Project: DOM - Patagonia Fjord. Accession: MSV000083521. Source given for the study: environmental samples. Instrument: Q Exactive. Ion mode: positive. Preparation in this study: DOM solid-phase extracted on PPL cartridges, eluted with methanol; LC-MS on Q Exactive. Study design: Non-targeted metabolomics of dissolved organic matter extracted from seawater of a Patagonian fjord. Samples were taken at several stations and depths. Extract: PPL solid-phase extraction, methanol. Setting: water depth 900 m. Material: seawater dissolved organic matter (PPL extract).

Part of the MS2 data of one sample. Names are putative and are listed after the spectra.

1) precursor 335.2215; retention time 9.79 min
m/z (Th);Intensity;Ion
93.0700;131;C7H9+
95.0856;160;C7H11+
107.0856;150;C8H11+
119.0856;136;C9H11+
121.1012;147;
123.0805;278;
133.1013;144;
299.2002;128;C20H27O2+ loss of 2 H2O
317.2106;247;C20H29O3+ loss of H2O
335.2194;999;C20H31O4+ precursor
2) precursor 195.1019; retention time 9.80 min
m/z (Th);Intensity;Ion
95.0492;795;C6H7O+
95.0856;139;C7H11+
107.0857;149;C8H11+ loss of C3H4O3
121.1013;141;
123.0805;158;
135.1169;129;
137.0962;185;C9H13O+ loss of C2H2O2
149.0599;233;C9H9O2+ loss of C2H6O
167.0704;999;C9H11O3+ loss of C2H4
195.1015;142;C11H15O3+ precursor
3) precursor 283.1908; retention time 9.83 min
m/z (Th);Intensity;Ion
81.0701;222;C6H9+
85.0650;268;C5H9O+
93.0700;231;C7H9+
95.0856;300;C7H11+
97.0649;260;C6H9O+
107.0856;301;C8H11+
113.0598;999;C6H9O2+
135.1169;906;C10H15+
153.1275;977;C10H17O+
171.1381;301;C10H19O2+

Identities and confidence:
1 (335.2215): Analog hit: FA 18:2;O3 | [M+H-2H2O]+ | delta +42.0106 | +C2H2O. That gives C20H31O4+. The formula is firmer than the structure.
2 (195.1019): Composition C11H15O3+; not identified further.
3 (283.1908): Composition C16H27O4+; not identified further.
